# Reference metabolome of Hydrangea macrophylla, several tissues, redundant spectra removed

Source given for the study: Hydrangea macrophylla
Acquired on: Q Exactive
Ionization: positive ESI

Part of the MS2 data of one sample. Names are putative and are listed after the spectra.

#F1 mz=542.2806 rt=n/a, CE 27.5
123.1171	999	C9H15+
165.1275	754	C11H17O+
147.1168	597	C11H15+
81.0705	500	C6H9+
183.1381	365	C11H19O2+
85.0291	304	C4H5O2+
105.0703	223	C8H9+
121.1013	188	C9H13+
324.1140	150
119.0859	128	C9H11+
145.0497	122	C6H9O4+
67.0550	117	C5H7+
95.0860	115	C7H11+
97.0289	105	C5H5O2+
201.1487	102	C11H21O3+
91.0548	101	C7H7+
69.0343	90	C4H5O+
107.0859	87	C8H11+
#F2 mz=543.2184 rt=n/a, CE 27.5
219.1128	999	C12H15N2O2+
147.0553	530	C8H7N2O+
201.1022	277	C12H13N2O+
85.0291	167	C4H5O2+
381.1657	112	C18H25N2O7+ (loss of C6H10O5)
69.0343	70	C4H5O+
97.0288	65	C5H5O2+
499.2140	65
159.0552	59	C9H7N2O+
55.0551	44	C4H7+
127.0393	37
129.0446	36
177.0659	29
81.0342	27
145.0495	26
333.1194	22
#F3 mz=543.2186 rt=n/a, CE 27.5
219.1129	999	C12H15N2O2+
147.0553	511	C8H7N2O+
85.0291	245	C4H5O2+
201.1020	214	C12H13N2O+
69.0343	83	C4H5O+
97.0289	74	C5H5O2+
159.0554	57	C9H7N2O+
55.0551	49	C4H7+
145.0497	49	C6H9O4+
127.0392	47	C6H7O3+
381.1656	47	C18H25N2O7+ (loss of C6H10O5)
177.0659	45	C9H9N2O2+
81.0342	36
129.0451	35
61.0293	29
109.0288	28
70.0659	22
#F4 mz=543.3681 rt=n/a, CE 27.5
543.3682	999	precursor
67.0551	379	C5H7+
79.0550	331	C6H7+
81.0706	315	C6H9+
93.0705	273	C7H9+
91.0549	252	C7H7+
105.0704	227	C8H9+
55.0552	226	C4H7+
95.0862	198	C7H11+
525.3573	192	C33H49O5+ (loss of H2O)
145.1013	191	C11H13+
107.0860	186	C8H11+
131.0859	183	C10H11+
117.0702	142	C9H9+
97.1018	139	C7H13+
119.0857	137	C9H11+
121.1014	131	C9H13+
83.0863	121	C6H11+
#F5 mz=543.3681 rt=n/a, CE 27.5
543.3682	999	precursor
67.0551	379	C5H7+
79.0550	331	C6H7+
81.0706	315	C6H9+
93.0705	273	C7H9+
91.0549	252	C7H7+
105.0704	227	C8H9+
55.0552	226	C4H7+
95.0862	198	C7H11+
525.3573	192	C33H49O5+ (loss of H2O)
145.1013	191	C11H13+
107.0860	186	C8H11+
131.0859	183	C10H11+
117.0702	142	C9H9+
97.1018	139	C7H13+
119.0857	137	C9H11+
121.1014	131	C9H13+
83.0863	121	C6H11+
#F6 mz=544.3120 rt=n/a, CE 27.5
67.0551	999	C5H7+
283.1543	679	C15H23O5+
109.1016	654	C8H13+
509.2738	641
81.0706	533	C6H9+
55.0551	516	C4H7+
79.0550	486	C6H7+
93.0705	480	C7H9+
229.1428	452
527.2849	398	C27H43O10+ (loss of NH3)
163.1117	392	C11H15O+
91.0548	346	C7H7+
83.0863	318	C6H11+
83.0498	309	C5H7O+
107.0856	285	C8H11+
81.0342	276	C5H5O+
95.0863	272	C7H11+
173.1171	271	C9H17O3+
#F7 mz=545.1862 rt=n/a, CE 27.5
107.0496	999	C7H7O+
165.0548	695	C9H9O3+
209.0808	375	C11H13O4+
177.0548	373	C10H9O3+
109.0288	368	C6H5O2+
135.0441	325	C8H7O2+
139.0391	279	C7H7O3+
95.0497	263	C6H7O+
195.0652	226	C10H11O4+
149.0599	212	C9H9O2+
167.0703	196	C9H11O3+
151.0390	170	C8H7O3+
79.0549	150	C6H7+
121.0651	112	C8H9O+
227.0912	101	C11H15O5+
351.1079	101	C17H19O8+ (loss of C7H14O6)
157.0499	75	C7H9O4+
111.0444	71	C6H7O2+
#F8 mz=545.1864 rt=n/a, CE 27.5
107.0496	999	C7H7O+
165.0548	631	C9H9O3+
177.0548	451	C10H9O3+
209.0810	419	C11H13O4+
109.0288	394	C6H5O2+
135.0442	331	C8H7O2+
139.0391	299	C7H7O3+
195.0652	263	C10H11O4+
95.0497	259	C6H7O+
167.0704	209	C9H11O3+
151.0391	204	C8H7O3+
149.0597	195	C9H9O2+
79.0549	157	C6H7+
351.1075	138	C17H19O8+ (loss of C7H14O6)
227.0911	125	C11H15O5+
121.0650	115	C8H9O+
153.0549	83	C8H9O3+
67.0550	75	C5H7+

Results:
F1 (542.2806): C23H44NO13+; most likely C23H40O13 as [M+NH4]+. No structure assigned. (p = 0.96)
F2 (543.2184): C24H35N2O12+; most likely C24H34N2O12 as [M+H]+. No structure assigned. (p = 0.96)
F3 (543.2186): C24H35N2O12+; most likely C24H34N2O12 as [M+H]+. No structure assigned. (p = 0.96)
F4 (543.3681): Ion formula C33H51O6+; adduct and structure open.
F5 (543.3681): Ion formula C33H51O6+; adduct and structure open.
F6 (544.3120): C27H46NO10+; most likely C27H42O10 as [M+NH4]+. No structure assigned. (p = 0.94)
F7 (545.1862): C24H33O14+; most likely C24H32O14 as [M+H]+. No structure assigned. (p = 0.85)
F8 (545.1864): C24H33O14+; most likely C24H32O14 as [M+H]+. No structure assigned.
